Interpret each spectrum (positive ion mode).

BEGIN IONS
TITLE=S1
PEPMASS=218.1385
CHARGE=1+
88.9771 6
88.9977 7
156.1006 7
177.0078 9
191.9952 6
194.9431 16
200.1277 100 C10H18NO3+ (loss of H2O)
218.1379 11 C10H20NO4+ (precursor)
END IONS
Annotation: Composition C10H20NO4+; not identified further. Retention 12.5 min.

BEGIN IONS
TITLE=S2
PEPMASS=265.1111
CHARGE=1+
68.9899 4
84.9592 3
122.0711 100 C6H8N3+ (loss of C6H9NOS)
144.0474 19 C6H10NOS+ (loss of C6H7N3)
149.0821 32 C7H9N4+ (loss of C5H8OS)
170.0358 4
260.8833 7
265.1100 28 C12H17N4OS+ (precursor)
END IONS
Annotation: Composition C12H17N4OS+; not identified further. Class: Diazines. Retention 11.9 min.

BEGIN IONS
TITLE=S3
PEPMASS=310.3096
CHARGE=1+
55.0546 8 C4H7+
57.0700 9 C4H9+
60.0447 12 C2H6NO+
69.0702 29 C5H9+
71.0857 12 C5H11+
83.0856 24 C6H11+
85.1012 12 C6H13+
91.9983 5
97.1011 25 C7H13+
103.0769 5
111.1165 9 C8H15+ (loss of C12H25NO)
268.2994 58 C18H38N+ (loss of C2H2O)
310.3095 100 C20H40NO+ (precursor)
END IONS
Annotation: Composition C20H40NO+; not identified further. Retention 11.9 min.
Possible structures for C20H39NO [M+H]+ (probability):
30% N-[(Z)-octadec-9-enyl]acetamide, CCCCCCCCC=CCCCCCCCCNC(C)=O
70% other

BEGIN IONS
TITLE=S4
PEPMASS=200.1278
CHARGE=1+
70.0655 3 C4H8N+ (loss of C6H10O3)
72.0811 3 C4H10N+ (loss of C6H8O3)
74.0966 30 C4H12N+ (loss of C6H6O3)
84.0808 10 C5H10N+ (loss of C5H8O3)
100.0755 10 C5H10NO+ (loss of C5H8O2)
126.0913 4 C7H12NO+ (loss of C3H6O2)
128.9511 13
146.9610 4
155.9746 14
156.1013 3 C8H14NO2+ (loss of C2H4O)
176.9809 5
177.9563 13
182.1174 6 C10H16NO2+ (loss of H2O)
200.1278 100 C10H18NO3+ (precursor)
END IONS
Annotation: Composition C10H18NO3+; not identified further. Retention 12.4 min.

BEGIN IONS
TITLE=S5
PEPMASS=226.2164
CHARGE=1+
55.0546 17 C4H7+ (loss of C10H21NO)
57.0702 4 C4H9+ (loss of C10H19NO)
60.0448 33 C2H6NO+ (loss of C12H22)
69.0702 34 C5H9+ (loss of C9H19NO)
71.0858 8 C5H11+ (loss of C9H17NO)
80.9478 3
83.0856 32 C6H11+ (loss of C8H17NO)
90.9764 3
97.1012 33 C7H13+ (loss of C7H15NO)
111.1171 17 C8H15+ (loss of C6H13NO)
167.1797 4 C12H23+ (loss of C2H5NO)
184.2058 65 C12H26N+ (loss of C2H2O)
185.2100 2
226.2164 100 C14H28NO+ (precursor)
END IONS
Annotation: Composition C14H28NO+; not identified further. Retention 11.8 min.

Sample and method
Source given for the study: C57BL/6N
Acquired on: Q Exactive
Sample metadata: time: post stress; material: control food; method: C18 reverse phase, positive mode, Q Exactive; latitude and longitude as deposited: 42.06 N, 87.67 W; extract: methanol-water (1:1)
Data set: ONR Primary - Stool
Repository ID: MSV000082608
